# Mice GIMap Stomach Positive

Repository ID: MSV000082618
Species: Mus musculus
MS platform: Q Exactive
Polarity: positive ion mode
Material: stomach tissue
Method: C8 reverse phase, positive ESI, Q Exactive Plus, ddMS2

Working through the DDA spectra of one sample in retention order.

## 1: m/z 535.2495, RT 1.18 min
60.045/23% [C2H6NO+]
70.065/100% [C4H8N+]
86.096/17% [C5H12N+]
115.086/27% [C5H11N2O+]
125.071/25% [C6H9N2O+]
141.102/16% [C7H13N2O+]
143.081/21% [C6H11N2O2+]
169.097/15% [C8H13N2O2+]
178.097/27% [C9H12N3O+]
182.081/14% [C9H12NO3+]
195.076/53% [C9H11N2O3+]
212.103/57% [C9H14N3O3+]
224.102/20% [C10H14N3O3+]
265.129/14% [C12H17N4O3+]
266.113/25% [C12H16N3O4+]
283.139/34% [C12H19N4O4+]
337.150/17% [C15H21N4O5+ loss of C9H14N2O3]
354.176/32% [C15H24N5O5+ loss of C9H11NO3]
Interpretation: Ion C24H35N6O8+, likely [M+H]+ of C24H34N6O8; structure open. Class: Polypeptides. Confidence 0.96.
Chance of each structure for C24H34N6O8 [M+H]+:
CC(NC(=O)C(C)NC(=O)C1CCCN1C(=O)C(N)CC(N)=O)C(=O)NC(Cc1ccc(O)cc1)C(=O)O (in silico) 0.23
other 0.77

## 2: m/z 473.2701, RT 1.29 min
55.054/11% [C4H7+]
70.065/51% [C4H8N+]
72.081/100% [C4H10N+]
84.044/39% [C4H6NO+]
84.081/15% [C5H10N+]
86.096/46% [C5H12N+]
89.071/11% [C3H9N2O+]
101.071/32% [C4H9N2O+]
115.086/16% [C5H11N2O+]
141.065/36% [C6H9N2O2+]
147.076/11% [C5H11N2O3+]
169.060/36% [C7H9N2O3+]
186.087/100% [C7H12N3O3+]
200.102/12% [C8H14N3O3+]
200.139/12% [C9H18N3O2+]
271.139/25% [C11H19N4O4+]
285.155/66% [C12H21N4O4+ loss of C8H16N2O3]
384.224/23% [C17H30N5O5+ loss of C3H7NO2]
Interpretation: Ion C20H37N6O7+, likely [M+H]+ of C20H36N6O7; structure open. Confidence 0.96.
Chance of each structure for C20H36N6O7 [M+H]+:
CC(NC(=O)C(NC(=O)C(NC(=O)C(CCC(N)=O)NC(=O)CN)C(C)C)C(C)C)C(=O)O (in silico) 0.13
other 0.87

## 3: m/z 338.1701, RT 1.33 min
55.054/5% [C4H7+]
70.065/8% [C4H8N+]
72.081/86% [C4H10N+]
84.044/7% [C4H6NO+]
84.081/8% [C5H10N+]
86.096/12% [C5H12N+]
91.054/4%
110.071/3%
119.049/7% [C8H7O+]
120.080/10% [C8H10N+]
123.044/10% [C7H7O2+]
129.102/100% [C6H13N2O+]
130.065/16% [C9H8N+]
136.075/37% [C8H10NO+]
147.044/4%
157.097/24% [C7H13N2O2+ loss of C9H11NO3]
165.054/20% [C9H9O3+ loss of C7H15N3O2]
182.081/48% [C9H12NO3+ loss of C7H12N2O2]
Interpretation: Ion C16H24N3O5+, likely [M+H]+ of C16H23N3O5; structure open. Confidence 0.97.
Chance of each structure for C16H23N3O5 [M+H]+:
Gly-Val-Tyr, CC(C)C(NC(=O)CN)C(=O)NC(Cc1ccc(O)cc1)C(=O)O 0.45
Val-Gly-Tyr, CC(C)C(N)C(=O)NCC(=O)NC(Cc1ccc(O)cc1)C(=O)O 0.05
other 0.50

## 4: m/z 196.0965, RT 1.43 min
69.070/5% [C5H9+ loss of C5H5NO3]
84.081/44% [C5H10N+ loss of C5H4O3]
86.096/31%
91.054/25% [C7H7+ loss of C3H7NO3]
116.966/10%
119.049/27% [C8H7O+ loss of C2H7NO2]
129.102/10%
136.075/100% [C8H10NO+ loss of C2H4O2]
137.059/53% [C8H9O2+ loss of C2H5NO]
142.981/16%
147.044/10% [C9H7O2+ loss of CH7NO]
154.942/6%
154.981/12%
168.101/6% [C9H14NO2+ loss of CO]
172.954/9%
178.085/5% [C10H12NO2+ loss of H2O]
179.070/24% [C10H11O3+ loss of NH3]
196.097/20% [C10H14NO3+ (precursor)]
Interpretation: Ion formula C10H14NO3+; adduct and structure open. Confidence 1.00.

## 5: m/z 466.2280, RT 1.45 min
55.054/8% [C4H7+]
56.050/9% [C3H6N+]
70.065/21% [C4H8N+]
72.081/100% [C4H10N+]
84.044/21% [C4H6NO+]
84.081/19% [C5H10N+]
86.096/13% [C5H12N+]
101.071/11% [C4H9N2O+]
120.080/19% [C8H10N+]
129.065/25% [C5H9N2O2+]
129.102/33% [C6H13N2O+]
136.076/15% [C8H10NO+]
141.066/11% [C6H9N2O2+]
169.060/11% [C7H9N2O3+]
182.081/8% [C9H12NO3+]
186.087/38% [C7H12N3O3+]
257.160/38% [C11H21N4O3+]
285.155/26% [C12H21N4O4+ loss of C9H11NO3]
Interpretation: Ion C21H32N5O7+, likely [M+H]+ of C21H31N5O7; structure open. Confidence 0.94.

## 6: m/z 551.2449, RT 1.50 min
60.045/5% [C2H6NO+]
70.065/100% [C4H8N+]
83.060/5% [C4H7N2+]
84.044/18% [C4H6NO+]
87.055/5% [C3H7N2O+]
101.071/6% [C4H9N2O+]
115.050/5% [C4H7N2O2+]
120.080/4% [C8H10N+]
128.082/4%
129.065/7% [C5H9N2O2+]
136.075/9% [C8H10NO+]
141.102/23% [C7H13N2O+]
157.060/4% [C6H9N2O3+]
167.080/3%
169.097/20% [C8H13N2O2+]
182.081/6% [C9H12NO3+]
350.170/51% [C17H24N3O5+]
533.245/4%
Interpretation: Ion C24H35N6O9+, likely [M+H]+ of C24H34N6O9; structure open. Class: Polypeptides. Confidence 0.97.

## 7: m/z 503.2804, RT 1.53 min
70.065/9% [C4H8N+]
72.081/9% [C4H10N+]
74.060/12% [C3H8NO+]
83.060/15% [C4H7N2+]
84.044/21% [C4H6NO+]
86.096/100% [C5H12N+]
101.071/9% [C4H9N2O+]
154.097/23% [C7H12N3O+]
155.081/21% [C7H11N2O2+]
157.133/15% [C8H17N2O+]
172.107/13% [C7H14N3O2+]
182.092/20% [C8H12N3O2+]
185.128/10% [C9H17N2O2+]
191.102/12% [C7H15N2O4+]
200.102/15% [C8H14N3O3+]
313.186/24% [C14H25N4O4+ loss of C7H14N2O4]
485.270/12% [C21H37N6O7+ loss of H2O]
503.279/10% [C21H39N6O8+ (precursor)]
Interpretation: Ion C21H39N6O8+, likely [M+H]+ of C21H38N6O8; structure open. Confidence 0.98.

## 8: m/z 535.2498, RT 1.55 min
70.065/100% [C4H8N+]
125.071/24% [C6H9N2O+]
136.075/9% [C8H10NO+]
141.102/16% [C7H13N2O+]
151.086/13% [C8H11N2O+]
169.097/15% [C8H13N2O2+]
178.097/28% [C9H12N3O+]
182.081/14% [C9H12NO3+]
195.076/54% [C9H11N2O3+]
212.102/54% [C9H14N3O3+]
224.103/20% [C10H14N3O3+]
265.129/12% [C12H17N4O3+]
266.113/25% [C12H16N3O4+]
283.140/29% [C12H19N4O4+]
337.150/16% [C15H21N4O5+ loss of C9H14N2O3]
354.176/27% [C15H24N5O5+ loss of C9H11NO3]
421.207/9% [C20H29N4O6+ loss of C4H6N2O2]
535.249/11% [C24H35N6O8+ (precursor)]
Interpretation: Ion C24H35N6O8+, likely [M+H]+ of C24H34N6O8; structure open. Class: Polypeptides. Confidence 0.98.
Chance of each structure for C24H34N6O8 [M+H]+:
CC(NC(=O)C(C)NC(=O)C1CCCN1C(=O)C(N)CC(N)=O)C(=O)NC(Cc1ccc(O)cc1)C(=O)O (in silico) 0.23
other 0.77

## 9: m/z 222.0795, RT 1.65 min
56.050/93% [C3H6N+ loss of C5H10O4S]
61.011/74% [C2H5S+ loss of C6H11NO4]
84.081/77% [C5H10N+ loss of C3H6O4S]
86.096/40% [C5H12N+ loss of C3H4O4S]
104.053/92% [C4H10NS+ loss of C4H6O4]
110.060/32% [C6H8NO+ loss of C2H8O3S]
120.081/32% [C8H10N+ loss of H6O4S]
128.070/80% [C6H10NO2+ loss of C2H6O2S]
130.065/52%
132.044/27% [C8H6NO+ loss of H10O3S]
133.032/24% [C5H9O2S+ loss of C3H7NO2]
150.058/24% [C5H12NO2S+ loss of C3H4O2]
158.060/23%
165.064/24%
174.076/100% [C7H12NO4+ loss of CH4S]
176.072/79%
198.968/33%
222.077/23% [C8H16NO4S+ (precursor)]
Interpretation: Ion C8H16NO4S+, likely [M+H]+ of C8H15NO4S; structure open. Class: Carboxylic acids and derivatives. Confidence 0.99.

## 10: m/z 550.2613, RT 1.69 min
83.060/34% [C4H7N2+]
84.044/100% [C4H6NO+]
101.071/29% [C4H9N2O+]
120.081/25% [C8H10N+]
128.082/28% [C5H10N3O+]
129.066/32% [C5H9N2O2+]
146.092/6% [C5H12N3O2+]
166.086/10% [C9H12NO2+]
211.118/10% [C9H15N4O2+]
231.112/8% [C13H15N2O2+]
239.113/16% [C10H15N4O3+]
240.097/21% [C10H14N3O4+]
257.124/11% [C10H17N4O4+]
276.134/13% [C14H18N3O3+]
277.117/11% [C14H17N2O4+]
294.144/14% [C14H20N3O4+]
368.155/19% [C15H22N5O6+ loss of C9H14N2O2]
532.250/19% [C24H34N7O7+ loss of H2O]
Interpretation: Ion C24H36N7O8+, likely [M+H]+ of C24H35N7O8; structure open. Class: Polypeptides. Confidence 0.95.
Chance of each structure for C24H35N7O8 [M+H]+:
NC(=O)CCC(N)C(=O)NC(CCC(N)=O)C(=O)NC(CCC(N)=O)C(=O)NC(Cc1ccccc1)C(=O)O (in silico) 0.22
other 0.78

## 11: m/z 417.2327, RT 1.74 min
60.045/13% [C2H6NO+]
70.065/100% [C4H8N+]
72.081/15% [C4H10N+]
74.060/6% [C3H8NO+]
84.044/8% [C4H6NO+]
84.081/6% [C5H10N+]
86.096/27% [C5H12N+]
129.102/4%
132.102/8% [C6H14NO2+]
171.113/13% [C8H15N2O2+]
181.097/5% [C9H13N2O2+]
183.124/4%
199.107/17% [C9H15N2O3+]
201.123/4% [C9H17N2O3+]
219.134/8% [C9H19N2O4+ loss of C9H14N2O3]
268.128/4% [C12H18N3O4+ loss of C6H15NO3]
320.179/4%
417.232/22% [C18H33N4O7+ (precursor)]
Interpretation: Ion C18H33N4O7+, likely [M+H]+ of C18H32N4O7; structure open. Confidence 0.91.

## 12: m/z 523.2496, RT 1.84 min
74.060/42% [C3H8NO+]
84.044/78% [C4H6NO+]
86.096/17% [C5H12N+]
89.071/100% [C3H9N2O+]
101.071/19% [C4H9N2O+]
120.081/67% [C8H10N+]
131.081/18% [C5H11N2O2+]
159.076/20% [C6H11N2O3+]
166.049/35% [C8H8NO3+]
166.086/38% [C9H12NO2+]
183.076/51% [C8H11N2O3+]
200.103/73% [C8H14N3O3+]
257.124/28% [C10H17N4O4+]
306.144/23% [C15H20N3O4+]
324.154/17%
358.171/39% [C14H24N5O6+ loss of C9H11NO2]
505.240/33% [C23H33N6O7+ loss of H2O]
523.247/17% [C23H35N6O8+ (precursor)]
Interpretation: Ion C23H35N6O8+, likely [M+H]+ of C23H34N6O8; structure open. Class: Polypeptides. Confidence 0.99.
Chance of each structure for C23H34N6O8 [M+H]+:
CC(N)C(=O)NC(CCC(N)=O)C(=O)NCC(=O)NC(C(=O)NC(Cc1ccccc1)C(=O)O)C(C)O (in silico) 0.16
other 0.84

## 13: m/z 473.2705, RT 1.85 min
70.065/14% [C4H8N+]
72.081/14% [C4H10N+]
83.060/20% [C4H7N2+]
84.044/21% [C4H6NO+]
86.096/100% [C5H12N+]
101.071/10% [C4H9N2O+]
154.097/30% [C7H12N3O+]
155.081/37% [C7H11N2O2+]
161.092/13% [C6H13N2O3+]
172.108/21% [C7H14N3O2+]
182.092/26% [C8H12N3O2+]
185.128/8% [C9H17N2O2+]
200.102/23% [C8H14N3O3+]
296.160/16% [C14H22N3O4+ loss of C6H15N3O3]
313.186/29% [C14H25N4O4+ loss of C6H12N2O3]
384.223/9% [C17H30N5O5+ loss of C3H7NO2]
455.260/15% [C20H35N6O6+ loss of H2O]
473.275/8% [C20H37N6O7+ (precursor)]
Interpretation: Ion C20H37N6O7+, likely [M+H]+ of C20H36N6O7; structure open. Class: Polypeptides. Confidence 0.97.
Chance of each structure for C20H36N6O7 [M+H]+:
CCC(C)C(NC(=O)C(C)NC(=O)C(N)CCC(N)=O)C(=O)NC(C)C(=O)NC(C)C(=O)O (in silico) 0.17
other 0.83

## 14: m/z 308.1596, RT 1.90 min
70.065/8% [C4H8N+]
72.081/7% [C4H10N+]
84.044/7% [C4H6NO+]
84.081/9% [C5H10N+]
86.096/14% [C5H12N+]
110.071/5% [C5H8N3+ loss of C10H14O4]
115.086/64% [C5H11N2O+ loss of C10H11NO3]
120.081/100% [C8H10N+ loss of C7H12N2O4]
125.071/4%
129.102/5% [C6H13N2O+ loss of C9H9NO3]
143.081/43% [C6H11N2O2+ loss of C9H11NO2]
162.055/4%
166.086/79% [C9H12NO2+ loss of C6H10N2O2]
219.969/5%
220.144/3%
237.123/12% [C12H17N2O3+ loss of C3H5NO]
279.989/5%
308.155/4%
Interpretation: Ion C15H22N3O4+, likely [M+H]+ of C15H21N3O4; structure open. Confidence 0.99.

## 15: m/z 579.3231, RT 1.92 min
70.065/46% [C4H8N+]
84.044/9% [C4H6NO+]
86.096/19% [C5H12N+]
91.054/14% [C7H7+]
95.060/8% [C5H7N2+]
112.087/18% [C5H10N3+]
113.071/7% [C5H9N2O+]
115.086/11% [C5H11N2O+]
119.049/10% [C8H7O+]
130.050/16% [C5H8NO3+]
136.075/100% [C8H10NO+]
147.076/17% [C5H11N2O3+]
225.170/11% [C11H21N4O+]
261.124/7% [C14H17N2O3+]
303.145/37% [C15H19N4O3+]
320.171/10% [C15H22N5O3+]
338.182/7% [C15H24N5O4+]
579.324/97% [C26H43N8O7+ (precursor)]
Interpretation: Ion C26H43N8O7+, likely [M+H]+ of C26H42N8O7; structure open. Class: Polypeptides. Confidence 0.97.
Chance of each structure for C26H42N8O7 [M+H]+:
CC(C)CC(NC(=O)C(CCCNC(=N)N)NC(=O)C(N)Cc1ccc(O)cc1)C(=O)NC(CCC(N)=O)C(=O)O (in silico) 0.11
other 0.89

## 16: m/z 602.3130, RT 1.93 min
55.054/5% [C4H7+]
70.065/100% [C4H8N+]
72.081/61% [C4H10N+]
84.044/9% [C4H6NO+]
84.081/16% [C5H10N+]
86.096/9% [C5H12N+]
129.066/5% [C5H9N2O2+]
129.102/8% [C6H13N2O+]
141.102/25% [C7H13N2O+]
157.097/11% [C7H13N2O2+]
169.097/21% [C8H13N2O2+]
173.092/6% [C7H13N2O3+]
185.091/8% [C8H13N2O3+]
270.144/7% [C12H20N3O4+]
288.155/43% [C12H22N3O5+]
315.167/5%
375.186/12% [C15H27N4O7+]
602.317/6% [C25H44N7O10+ (precursor)]
Interpretation: Ion C25H44N7O10+, likely [M+H]+ of C25H43N7O10; structure open. Class: Polypeptides. Confidence 0.99.

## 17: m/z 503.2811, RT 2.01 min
70.065/16% [C4H8N+]
74.060/20% [C3H8NO+]
83.060/19% [C4H7N2+]
84.044/34% [C4H6NO+]
84.081/14% [C5H10N+]
86.096/100% [C5H12N+]
101.071/11% [C4H9N2O+]
110.071/11% [C5H8N3+]
154.097/25% [C7H12N3O+]
155.081/29% [C7H11N2O2+]
157.133/19% [C8H17N2O+]
172.108/18% [C7H14N3O2+]
182.092/24% [C8H12N3O2+]
185.128/12% [C9H17N2O2+]
191.102/20% [C7H15N2O4+]
200.102/18% [C8H14N3O3+]
313.186/28%
485.271/13% [C21H37N6O7+ loss of H2O]
Interpretation: Ion C21H39N6O8+, likely [M+H]+ of C21H38N6O8; structure open. Confidence 0.98.

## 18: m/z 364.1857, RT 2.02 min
56.050/1%
70.065/100% [C4H8N+]
72.081/3%
84.044/2%
84.081/4% [C5H10N+]
86.096/5% [C5H12N+]
91.054/2%
102.055/2%
104.070/1%
110.071/2%
119.049/3%
129.102/3%
136.075/32% [C8H10NO+]
233.128/27% [C13H17N2O2+ loss of C5H9NO3]
261.123/16% [C14H17N2O3+ loss of C4H9NO2]
267.133/10% [C13H19N2O4+ loss of C5H7NO]
364.186/8% [C18H26N3O5+ (precursor)]
Interpretation: Ion C18H26N3O5+, likely [M+H]+ of C18H25N3O5; structure open. Confidence 0.99.

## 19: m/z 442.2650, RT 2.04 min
56.050/2%
69.070/2%
70.065/100% [C4H8N+]
72.081/11% [C4H10N+]
84.044/4%
84.081/9% [C5H10N+]
86.096/31% [C5H12N+]
87.055/2%
110.071/5% [C5H8N3+]
129.102/5% [C6H13N2O+]
133.060/10% [C4H9N2O3+]
169.133/38% [C9H17N2O+]
185.164/3%
197.128/26% [C10H17N2O2+]
246.144/17% [C10H20N3O4+ loss of C10H16N2O2]
310.212/10% [C16H28N3O3+ loss of C4H8N2O3]
425.238/4%
442.265/18% [C20H36N5O6+ (precursor)]
Interpretation: Ion C20H36N5O6+, likely [M+H]+ of C20H35N5O6; structure open. Class: Polypeptides. Confidence 0.98.
Chance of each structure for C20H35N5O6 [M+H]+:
CC(C)CC(NC(=O)C(NC(=O)C1CCCN1)C(C)C)C(=O)NC(CC(N)=O)C(=O)O (in silico) 0.10
CCC(C)C(NC(=O)C(NC(=O)C1CCCN1)C(C)C)C(=O)NC(CC(N)=O)C(=O)O (in silico) 0.05
other 0.85

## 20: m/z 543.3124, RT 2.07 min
60.044/6% [C2H6NO+]
70.065/100% [C4H8N+]
72.081/7% [C4H10N+]
84.044/7% [C4H6NO+]
84.081/4%
86.096/18% [C5H12N+]
110.071/2%
129.102/2%
130.050/10% [C5H8NO3+]
147.076/12% [C5H11N2O3+]
169.133/43% [C9H17N2O+]
197.128/27% [C10H17N2O2+]
217.081/3%
234.108/9% [C8H16N3O5+]
310.212/12% [C16H28N3O3+]
347.191/7% [C14H27N4O6+ loss of C10H16N2O2]
397.243/6% [C19H33N4O5+ loss of C5H10N2O3]
543.312/18% [C24H43N6O8+ (precursor)]
Interpretation: Ion C24H43N6O8+, likely [M+H]+ of C24H42N6O8; structure open. Class: Polypeptides. Confidence 0.97.
Chance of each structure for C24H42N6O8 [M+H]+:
CCC(C)C(NC(=O)C(NC(=O)C1CCCN1)C(C)C)C(=O)NC(CO)C(=O)NC(CCC(N)=O)C(=O)O (in silico) 0.17
other 0.83

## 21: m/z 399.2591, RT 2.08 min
55.054/2%
56.050/3%
69.070/2%
70.065/100% [C4H8N+]
72.081/19% [C4H10N+]
84.044/6% [C4H6NO+]
84.081/15% [C5H10N+]
86.096/39% [C5H12N+]
110.071/10% [C5H8N3+]
112.087/5% [C5H10N3+]
115.086/2%
120.081/4% [C8H10N+]
129.102/8% [C6H13N2O+]
136.076/3%
185.164/7% [C10H21N2O+]
187.107/88% [C8H15N2O3+]
213.159/4%
225.171/4% [C11H21N4O+ loss of C8H14O4]
Interpretation: Ion C19H35N4O5+, likely [M+H]+ of C19H34N4O5; structure open. Class: Polypeptides. Confidence 0.98.
Chance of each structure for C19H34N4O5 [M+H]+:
CC(C)CC(N)C(=O)NC(C(=O)N1CCCC1C(=O)NC(C)C(=O)O)C(C)C (in silico) 0.06
CCC(C)C(N)C(=O)NC(C(=O)N1CCCC1C(=O)NC(C)C(=O)O)C(C)C (in silico) 0.04
CCC(C)C(NC(=O)C(N)C(C)C)C(=O)N1CCCC1C(=O)NC(C)C(=O)O (in silico) 0.04
other 0.86

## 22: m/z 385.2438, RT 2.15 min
55.054/1%
69.070/1%
70.065/100% [C4H8N+]
72.081/14% [C4H10N+]
74.060/1%
84.044/3%
84.081/6% [C5H10N+]
86.096/23% [C5H12N+]
110.071/5% [C5H8N3+]
120.080/7% [C8H10N+]
129.102/3%
156.076/1%
175.106/4%
183.149/40% [C10H19N2O+]
185.164/3%
211.144/28% [C11H19N2O2+ loss of C7H14N2O3]
310.212/6% [C16H28N3O3+ loss of C2H5NO2]
385.245/11% [C18H33N4O5+ (precursor)]
Interpretation: Ion C18H33N4O5+, likely [M+H]+ of C18H32N4O5; structure open. Class: Polypeptides. Confidence 0.98.
Chance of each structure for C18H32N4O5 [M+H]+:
CCC(C)C(NC(=O)C1CCCN1)C(=O)NC(C(=O)NCC(=O)O)C(C)C (in silico) 0.14
CC(C)CC(NC(=O)C1CCCN1)C(=O)NC(C(=O)NCC(=O)O)C(C)C (in silico) 0.07
other 0.79

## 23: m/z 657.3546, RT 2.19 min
70.065/100% [C4H8N+]
72.081/11% [C4H10N+]
74.060/10% [C3H8NO+]
84.044/8% [C4H6NO+]
86.096/10% [C5H12N+]
87.055/37% [C3H7N2O+]
115.086/17% [C5H11N2O+]
141.102/28% [C7H13N2O+]
143.081/9% [C6H11N2O2+]
169.097/21% [C8H13N2O2+]
195.076/10% [C9H11N2O3+]
212.102/8% [C9H14N3O3+]
257.124/10% [C10H17N4O4+]
270.144/8% [C12H20N3O4+]
383.228/9%
401.238/37%
425.213/11%
526.261/9% [C22H36N7O8+ loss of C6H13NO2]
Interpretation: Ion C28H49N8O10+, likely [M+H]+ of C28H48N8O10; structure open. Class: Polypeptides. Confidence 0.98.

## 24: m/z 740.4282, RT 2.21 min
70.065/100% [C4H8N+]
72.081/12% [C4H10N+]
84.044/9% [C4H6NO+]
86.096/27% [C5H12N+]
87.055/7% [C3H7N2O+]
98.023/3%
101.071/6% [C4H9N2O+]
132.076/8% [C4H10N3O2+]
169.133/46% [C9H17N2O+]
183.112/5% [C9H15N2O2+]
197.128/23% [C10H17N2O2+]
226.081/4% [C9H12N3O4+]
228.133/4% [C10H18N3O3+]
243.108/9% [C9H15N4O4+]
342.176/5%
424.254/4%
552.312/5% [C25H42N7O7+ loss of C8H16N2O3]
740.427/4% [C33H58N9O10+ (precursor)]
Interpretation: Ion C33H58N9O10+, likely [M+H]+ of C33H57N9O10; structure open. Class: Polypeptides. Confidence 0.96.

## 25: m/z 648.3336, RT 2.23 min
70.065/100% [C4H8N+]
72.081/22% [C4H10N+]
84.044/11% [C4H6NO+]
84.081/11% [C5H10N+]
86.096/40% [C5H12N+]
110.071/8% [C5H8N3+]
129.102/7% [C6H13N2O+]
136.075/9% [C8H10NO+]
141.102/31% [C7H13N2O+]
143.118/8% [C7H15N2O+]
169.097/29% [C8H13N2O2+]
182.081/6% [C9H12NO3+]
183.112/7% [C9H15N2O2+]
228.134/13% [C10H18N3O3+]
240.134/13% [C11H18N3O3+]
396.223/6%
421.207/31% [C20H29N4O6+]
467.260/7% [C21H35N6O6+ loss of C9H11NO3]
Interpretation: Ion C30H46N7O9+, likely [M+H]+ of C30H45N7O9; structure open. Confidence 0.90.
Chance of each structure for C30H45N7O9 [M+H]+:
CC(C)CC(N)C(=O)NC(CC(N)=O)C(=O)N1CCCC1C(=O)NC(C)C(=O)NC(C)C(=O)NC(Cc1ccc(O)cc1)C(=O)O (in silico) 0.15
other 0.85

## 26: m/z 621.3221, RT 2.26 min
70.065/100% [C4H8N+]
72.081/21% [C4H10N+]
74.060/9% [C3H8NO+]
84.044/5% [C4H6NO+]
84.081/21% [C5H10N+]
86.096/13% [C5H12N+]
110.071/5% [C5H8N3+]
120.080/13% [C8H10N+]
129.102/9% [C6H13N2O+]
141.102/20% [C7H13N2O+]
157.097/5% [C7H13N2O2+]
166.086/8% [C9H12NO2+]
169.097/17% [C8H13N2O2+]
267.133/7% [C13H19N2O4+]
270.144/8% [C12H20N3O4+]
355.197/4%
417.212/8%
435.223/30% [C21H31N4O6+ loss of C8H14N2O3]
Interpretation: Ion C29H45N6O9+, likely [M+H]+ of C29H44N6O9; structure open. Class: Polypeptides. Confidence 0.93.
Chance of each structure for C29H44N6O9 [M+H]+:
CC(NC(=O)C1CCCN1C(=O)C(CO)NC(=O)C(N)C(C)C)C(=O)NC(C(=O)NC(Cc1ccccc1)C(=O)O)C(C)O (in silico) 0.12
other 0.88

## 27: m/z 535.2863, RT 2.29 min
70.065/55% [C4H8N+]
72.081/14% [C4H10N+]
83.060/36% [C4H7N2+]
84.044/75% [C4H6NO+]
86.096/38% [C5H12N+]
101.071/17% [C4H9N2O+]
110.071/100% [C5H8N3+]
120.081/83% [C8H10N+]
128.082/29% [C5H10N3O+]
129.066/32% [C5H9N2O2+]
211.118/12% [C9H15N4O2+]
239.113/15% [C10H15N4O3+]
240.097/16% [C10H14N3O4+]
251.150/16% [C12H19N4O2+]
257.124/12% [C10H17N4O4+]
279.170/19% [C15H23N2O3+]
387.165/11% [C19H23N4O5+ loss of C6H16N2O2]
517.276/15% [C25H37N6O6+ loss of H2O]
Interpretation: Ion C25H39N6O7+, likely [M+H]+ of C25H38N6O7; structure open. Class: Polypeptides. Confidence 0.98.
Chance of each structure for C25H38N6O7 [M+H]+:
CCC(C)C(NC(=O)C(Cc1ccccc1)NC(=O)C(CCC(N)=O)NC(=O)C(N)CCC(N)=O)C(=O)O (in silico) 0.07
CC(C)CC(NC(=O)C(Cc1ccccc1)NC(=O)C(CCC(N)=O)NC(=O)C(N)CCC(N)=O)C(=O)O (in silico) 0.07
other 0.86

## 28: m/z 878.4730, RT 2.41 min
70.029/3%
70.065/100% [C4H8N+]
84.044/8% [C4H6NO+]
86.096/12% [C5H12N+]
87.055/7% [C3H7N2O+]
98.023/3%
120.080/47% [C8H10N+]
132.076/6% [C4H10N3O2+]
217.133/22% [C13H17N2O+]
226.081/3%
233.164/3%
242.149/3%
243.108/3%
245.127/8% [C14H17N2O2+]
359.170/6%
374.202/3%
487.227/4%
618.322/27% [C29H44N7O8+]
Interpretation: Ion C44H64N9O10+, likely [M+H]+ of C44H63N9O10; structure open. Confidence 0.91.

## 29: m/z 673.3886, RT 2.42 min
60.044/2%
70.065/100% [C4H8N+]
86.096/22% [C5H12N+]
110.071/3%
120.080/2%
157.097/7% [C7H13N2O2+]
166.086/1%
167.081/2%
183.149/25% [C10H19N2O+]
185.092/4%
211.144/12% [C11H19N2O2+]
279.170/2%
280.165/2%
298.175/7% [C14H24N3O4+]
376.222/16% [C20H30N3O4+]
463.254/6% [C23H35N4O6+]
508.311/3%
673.389/4% [C34H53N6O8+ (precursor)]
Interpretation: Ion C34H53N6O8+, likely [M+H]+ of C34H52N6O8; structure open. Confidence 0.98.
